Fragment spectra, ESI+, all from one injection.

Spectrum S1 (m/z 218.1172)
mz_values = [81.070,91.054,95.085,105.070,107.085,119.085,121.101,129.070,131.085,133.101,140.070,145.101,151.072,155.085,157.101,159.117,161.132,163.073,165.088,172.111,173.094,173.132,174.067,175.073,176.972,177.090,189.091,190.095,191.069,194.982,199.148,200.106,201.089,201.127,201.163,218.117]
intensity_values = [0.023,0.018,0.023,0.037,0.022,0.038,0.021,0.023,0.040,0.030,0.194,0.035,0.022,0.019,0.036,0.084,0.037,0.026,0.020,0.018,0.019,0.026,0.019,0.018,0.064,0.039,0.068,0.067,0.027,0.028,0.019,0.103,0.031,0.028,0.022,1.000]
Main product ions: 200.106 C13H14NO+, 159.117 C12H15+, 140.070 C7H10NO2+. Composition C13H16NO2+; not identified further. Confidence 0.99. RT 3.8 min.
Chance of each structure for C13H15NO2 [M+H]+: Glutethimide, CCC1(c2ccccc2)CCC(=O)NC1=O 0.10; CC12CC(CO)=CCC(C#N)C1C=CC2=O 0.05; not listed 0.85

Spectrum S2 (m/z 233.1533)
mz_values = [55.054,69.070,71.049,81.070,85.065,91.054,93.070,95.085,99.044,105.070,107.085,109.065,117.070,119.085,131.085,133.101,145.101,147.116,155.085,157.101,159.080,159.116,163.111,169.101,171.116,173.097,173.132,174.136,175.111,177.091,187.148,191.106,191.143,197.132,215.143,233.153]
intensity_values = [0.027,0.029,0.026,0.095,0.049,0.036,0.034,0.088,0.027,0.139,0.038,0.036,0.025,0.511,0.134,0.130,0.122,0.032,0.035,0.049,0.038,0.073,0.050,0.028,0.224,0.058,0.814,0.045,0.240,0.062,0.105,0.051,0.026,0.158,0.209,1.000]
Fragments: 215.143 C15H19O+, 197.132 C15H17+, 175.111 C12H15O+, 173.132 C13H17+, 171.116 C13H15+, 119.085 C9H11+. Composition C15H21O2+; not identified further. Confidence 1.00. RT 3.9 min.

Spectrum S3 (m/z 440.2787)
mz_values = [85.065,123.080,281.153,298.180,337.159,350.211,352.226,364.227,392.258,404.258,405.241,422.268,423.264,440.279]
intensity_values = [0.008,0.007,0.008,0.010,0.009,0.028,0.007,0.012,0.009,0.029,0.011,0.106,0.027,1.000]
Fragments: 422.268 C27H36NO3+, 405.241 C27H33O3+, 404.258 C27H34NO2+, 364.227 C24H30NO2+, 350.211 C23H28NO2+, 298.180 C19H24NO2+. Tentative composition C27H38NO4+. Confidence 0.78. RT 3.9 min.

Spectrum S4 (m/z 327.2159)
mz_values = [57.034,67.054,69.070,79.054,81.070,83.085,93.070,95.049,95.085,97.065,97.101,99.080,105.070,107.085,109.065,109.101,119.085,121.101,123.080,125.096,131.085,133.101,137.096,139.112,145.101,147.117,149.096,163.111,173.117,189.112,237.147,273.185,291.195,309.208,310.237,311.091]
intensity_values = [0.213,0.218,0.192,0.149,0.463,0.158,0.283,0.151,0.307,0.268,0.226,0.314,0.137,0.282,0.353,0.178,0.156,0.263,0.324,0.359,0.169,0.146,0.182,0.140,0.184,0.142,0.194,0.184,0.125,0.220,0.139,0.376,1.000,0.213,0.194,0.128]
Fragments: 291.195 C18H27O3+, 273.185 C18H25O2+, 125.096 C8H13O+, 123.080 C8H11O+, 109.065 C7H9O+, 81.070 C6H9+. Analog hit: FA 18:2;O3 | [M+H-2H2O]+ | delta +34.0055 | +H2O2. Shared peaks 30, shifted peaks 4. That gives C18H31O5+. The formula is firmer than the structure. RT 3.9 min.

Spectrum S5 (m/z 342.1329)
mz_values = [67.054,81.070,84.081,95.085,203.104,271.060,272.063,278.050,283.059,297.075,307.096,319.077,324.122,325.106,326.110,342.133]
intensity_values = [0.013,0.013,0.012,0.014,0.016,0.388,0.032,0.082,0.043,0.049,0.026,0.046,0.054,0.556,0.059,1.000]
Assigned ions: 325.106 C19H17O5+, 324.122 C19H18NO4+, 271.060 C15H11O5+. Composition C19H20NO5+; not identified further. Confidence 1.00. RT 3.9 min.

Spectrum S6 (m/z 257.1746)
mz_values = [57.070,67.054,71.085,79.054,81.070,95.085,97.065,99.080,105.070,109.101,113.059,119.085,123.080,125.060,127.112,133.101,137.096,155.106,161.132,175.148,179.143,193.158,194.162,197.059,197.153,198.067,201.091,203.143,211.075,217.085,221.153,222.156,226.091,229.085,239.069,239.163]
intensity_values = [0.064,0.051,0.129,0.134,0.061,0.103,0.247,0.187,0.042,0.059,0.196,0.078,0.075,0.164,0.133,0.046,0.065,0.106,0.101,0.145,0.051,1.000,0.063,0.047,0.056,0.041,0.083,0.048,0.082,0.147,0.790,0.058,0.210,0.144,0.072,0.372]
Main product ions: 239.163 C14H23O3+, 221.153 C14H21O2+, 193.158 C13H21O+, 97.065 C6H9O+. Composition C14H25O4+; not identified further. Confidence 1.00. RT 4.0 min.

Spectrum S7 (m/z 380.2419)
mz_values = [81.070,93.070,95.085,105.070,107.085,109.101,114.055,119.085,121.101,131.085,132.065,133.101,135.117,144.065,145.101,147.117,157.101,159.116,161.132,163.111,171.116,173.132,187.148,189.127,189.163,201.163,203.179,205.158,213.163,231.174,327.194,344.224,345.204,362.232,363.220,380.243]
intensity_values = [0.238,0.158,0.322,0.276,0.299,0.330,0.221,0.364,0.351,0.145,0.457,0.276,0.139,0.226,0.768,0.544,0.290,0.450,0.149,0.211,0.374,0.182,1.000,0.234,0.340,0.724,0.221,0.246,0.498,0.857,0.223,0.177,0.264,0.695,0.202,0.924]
Fragment formulas: 362.232 C21H32NO4+, 231.174 C16H23O+, 201.163 C15H21+, 187.148 C14H19+, 147.117 C11H15+, 145.101 C11H13+. Composition C21H34NO5+; not identified further. Confidence 0.97. RT 4.0 min.

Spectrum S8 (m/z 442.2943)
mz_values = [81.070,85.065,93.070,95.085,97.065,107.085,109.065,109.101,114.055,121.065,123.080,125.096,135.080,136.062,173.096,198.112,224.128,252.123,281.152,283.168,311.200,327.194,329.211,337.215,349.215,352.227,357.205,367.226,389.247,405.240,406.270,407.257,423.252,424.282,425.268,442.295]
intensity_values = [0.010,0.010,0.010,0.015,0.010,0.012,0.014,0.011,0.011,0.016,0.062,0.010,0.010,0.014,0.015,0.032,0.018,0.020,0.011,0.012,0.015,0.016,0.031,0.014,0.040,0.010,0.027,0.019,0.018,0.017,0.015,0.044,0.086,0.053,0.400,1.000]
Fragments: 425.268 C27H37O4+, 123.080 C8H11O+. Composition C27H40NO4+; not identified further. Confidence 0.98. RT 4.1 min.

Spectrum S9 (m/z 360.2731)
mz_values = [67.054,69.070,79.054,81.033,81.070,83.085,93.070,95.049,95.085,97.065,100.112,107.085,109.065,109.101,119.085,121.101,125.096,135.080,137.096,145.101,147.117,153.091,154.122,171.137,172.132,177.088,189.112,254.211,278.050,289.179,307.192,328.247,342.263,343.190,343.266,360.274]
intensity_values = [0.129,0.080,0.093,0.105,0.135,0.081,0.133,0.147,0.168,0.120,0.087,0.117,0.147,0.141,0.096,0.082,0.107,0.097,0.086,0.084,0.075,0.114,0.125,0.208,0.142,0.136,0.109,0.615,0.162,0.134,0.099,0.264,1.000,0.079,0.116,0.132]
Assigned ions: 342.263 C19H36NO4+, 328.247 C18H34NO4+, 254.211 C15H28NO2+. C19H38NO5+; most likely C19H37NO5 as [M+H]+. No structure assigned. Confidence 0.90. RT 4.1 min.

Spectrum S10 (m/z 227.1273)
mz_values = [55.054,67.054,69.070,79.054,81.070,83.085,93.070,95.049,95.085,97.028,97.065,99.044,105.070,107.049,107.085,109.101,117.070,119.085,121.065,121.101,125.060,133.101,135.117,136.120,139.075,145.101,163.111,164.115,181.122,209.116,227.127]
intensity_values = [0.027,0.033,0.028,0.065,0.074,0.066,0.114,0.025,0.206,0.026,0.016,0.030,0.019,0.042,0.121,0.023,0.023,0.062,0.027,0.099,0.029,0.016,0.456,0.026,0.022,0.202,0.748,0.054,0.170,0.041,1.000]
Assigned ions: 163.111 C11H15O+, 145.101 C11H13+, 135.117 C10H15+, 95.085 C7H11+. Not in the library, but it fragments like Dodecanedioic acid (O=C(O)CCCCCCCCCCC(=O)O) offset by -4.0313 = -H4. 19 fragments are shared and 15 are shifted. Formula C12H18O4, [M+H]+. Treat the relationship as a lead only. RT 4.1 min.

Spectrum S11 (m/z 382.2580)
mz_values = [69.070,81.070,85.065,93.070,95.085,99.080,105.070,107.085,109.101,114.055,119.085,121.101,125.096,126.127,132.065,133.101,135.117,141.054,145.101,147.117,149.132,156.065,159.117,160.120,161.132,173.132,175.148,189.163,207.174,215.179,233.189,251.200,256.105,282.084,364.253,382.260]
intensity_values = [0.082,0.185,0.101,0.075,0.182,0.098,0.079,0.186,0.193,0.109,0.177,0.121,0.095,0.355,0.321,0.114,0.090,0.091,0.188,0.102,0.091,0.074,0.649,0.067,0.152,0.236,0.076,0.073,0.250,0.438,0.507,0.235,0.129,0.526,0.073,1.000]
Assigned ions: 233.189 C16H25O+, 215.179 C16H23+, 159.117 C12H15+. Composition C21H36NO5+; not identified further. Confidence 0.98. RT 4.2 min.

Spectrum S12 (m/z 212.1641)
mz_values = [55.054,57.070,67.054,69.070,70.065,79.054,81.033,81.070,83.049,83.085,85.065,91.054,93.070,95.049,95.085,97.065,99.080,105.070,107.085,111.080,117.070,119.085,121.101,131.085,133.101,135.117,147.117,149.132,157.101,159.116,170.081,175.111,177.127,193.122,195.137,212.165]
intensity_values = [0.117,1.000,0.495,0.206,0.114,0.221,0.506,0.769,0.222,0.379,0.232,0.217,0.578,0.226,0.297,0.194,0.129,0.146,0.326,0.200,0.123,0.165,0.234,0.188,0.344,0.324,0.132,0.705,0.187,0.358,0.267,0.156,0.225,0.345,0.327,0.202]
Composition C12H22NO2+; not identified further. Confidence 1.00. RT 4.2 min.

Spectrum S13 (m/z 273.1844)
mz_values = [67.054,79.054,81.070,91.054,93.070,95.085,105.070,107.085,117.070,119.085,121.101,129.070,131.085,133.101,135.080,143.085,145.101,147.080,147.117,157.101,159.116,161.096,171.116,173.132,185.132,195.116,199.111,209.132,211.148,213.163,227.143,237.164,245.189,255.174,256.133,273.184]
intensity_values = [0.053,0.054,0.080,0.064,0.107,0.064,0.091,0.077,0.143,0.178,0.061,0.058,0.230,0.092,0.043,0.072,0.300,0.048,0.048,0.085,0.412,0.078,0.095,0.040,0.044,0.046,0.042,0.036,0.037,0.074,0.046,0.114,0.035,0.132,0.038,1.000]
Main product ions: 159.116 C12H15+, 145.101 C11H13+, 131.085 C10H11+. Composition C18H25O2+; not identified further. Confidence 1.00. RT 4.3 min.

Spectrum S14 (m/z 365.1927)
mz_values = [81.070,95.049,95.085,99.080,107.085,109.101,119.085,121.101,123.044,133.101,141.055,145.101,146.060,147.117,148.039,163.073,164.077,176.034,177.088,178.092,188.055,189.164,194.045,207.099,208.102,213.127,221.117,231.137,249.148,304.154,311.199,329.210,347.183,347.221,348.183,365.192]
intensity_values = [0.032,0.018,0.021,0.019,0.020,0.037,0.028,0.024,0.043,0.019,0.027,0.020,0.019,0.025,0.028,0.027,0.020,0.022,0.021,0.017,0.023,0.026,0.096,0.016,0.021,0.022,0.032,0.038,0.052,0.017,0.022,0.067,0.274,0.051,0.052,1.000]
Assigned ions: 347.183 C18H28NaO5+, 249.148 C15H21O3+, 231.137 C15H19O2+, 221.117 C13H17O3+, 123.044 C7H7O2+, 109.101 C8H13+. C18H30NaO6+; most likely C18H30O6 as [M+Na]+. No structure assigned. Confidence 0.92. RT 4.4 min.

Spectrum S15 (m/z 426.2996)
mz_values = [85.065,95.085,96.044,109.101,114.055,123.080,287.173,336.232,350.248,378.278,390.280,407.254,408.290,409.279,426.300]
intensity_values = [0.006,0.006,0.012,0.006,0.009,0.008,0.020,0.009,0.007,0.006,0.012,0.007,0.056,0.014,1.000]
C27H40NO3+; most likely C27H39NO3 as [M+H]+. No structure assigned. Confidence 0.91. RT 4.4 min.
Chance of each structure for C27H39NO3 [M+H]+: Jervine, CC1=C2C(=O)C3C(CC=C4CC(O)CCC43C)C2CCC12OC1CC(C)CNC1C2C 0.30; CC1CCC2C(C)C3CCC4C(CC5C4C(O)CC4=CC(=O)CCC45C)C3C(=O)N2C1 0.14; CC1CC2OC34CCC5C6CC=C7CC(O)CCC7(C)C6CC56CC63CC4C2N(O)C1 0.05; not listed 0.51

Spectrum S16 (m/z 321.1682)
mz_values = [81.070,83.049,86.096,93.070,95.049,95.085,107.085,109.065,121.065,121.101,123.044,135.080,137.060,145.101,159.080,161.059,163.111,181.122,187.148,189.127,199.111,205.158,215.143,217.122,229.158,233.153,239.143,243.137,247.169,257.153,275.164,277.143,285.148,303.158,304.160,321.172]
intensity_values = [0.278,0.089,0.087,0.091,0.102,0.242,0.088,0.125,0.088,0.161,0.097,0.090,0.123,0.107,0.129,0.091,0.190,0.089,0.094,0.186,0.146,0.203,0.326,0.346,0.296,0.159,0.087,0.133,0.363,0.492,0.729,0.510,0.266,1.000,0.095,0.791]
Level 3: related to the [M+H]+ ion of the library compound, CC(C(=O)O)=C1CCC2(C)CCC(=O)C(C)C2C1=O, with +C3H4O (+56.0262 Da). 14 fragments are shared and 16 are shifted. That gives C18H24O5 ([M+H]+). The formula is firmer than the structure. RT 4.4 min.

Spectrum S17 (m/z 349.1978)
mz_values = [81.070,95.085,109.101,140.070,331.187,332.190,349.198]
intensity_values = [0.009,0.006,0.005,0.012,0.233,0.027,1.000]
C18H30NaO5+; most likely C18H30O5 as [M+Na]+. No structure assigned. Confidence 0.98. RT 4.4 min.
Chance of each structure for C18H30O5 [M+Na]+: 2,3-dinor-15-F2t-IsoP, CCCCCC(O)C=CC1C(O)CC(O)C1CC=CCC(=O)O 0.07; 16-D1c-PhytoP, CCC(O)C=CC1C(=O)CC(O)C1CCCCCCCC(=O)O 0.03; not listed 0.90

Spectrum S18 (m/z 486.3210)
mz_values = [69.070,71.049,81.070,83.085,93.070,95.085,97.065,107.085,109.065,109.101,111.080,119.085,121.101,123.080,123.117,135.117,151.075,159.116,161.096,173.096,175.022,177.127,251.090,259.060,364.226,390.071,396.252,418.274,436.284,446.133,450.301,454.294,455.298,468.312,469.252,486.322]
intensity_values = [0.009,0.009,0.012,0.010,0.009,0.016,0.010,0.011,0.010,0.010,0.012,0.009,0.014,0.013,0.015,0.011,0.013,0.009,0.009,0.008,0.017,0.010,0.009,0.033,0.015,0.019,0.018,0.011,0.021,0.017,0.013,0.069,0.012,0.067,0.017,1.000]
Fragments: 454.294 C28H40NO4+, 436.284 C28H38NO3+, 396.252 C25H34NO3+, 259.060 C14H11O5+. Composition C29H44NO5+; not identified further. Confidence 0.91. RT 4.5 min.
Chance of each structure for C29H43NO5 [M+H]+: CC12CCC3C(CCC4(O)CC(O)CCC34C=NC3CCCCC3)C1(O)CCC2C1=CC(=O)OC1 0.31; not listed 0.69

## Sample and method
Sample origin: Alternaria
Acquired on: Q Exactive
Run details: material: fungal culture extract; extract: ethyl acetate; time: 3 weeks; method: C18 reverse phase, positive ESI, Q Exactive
Data set: Chemical and Genetic Fungal Diversity
Keywords: LCMS, ALTERNARIA
Repository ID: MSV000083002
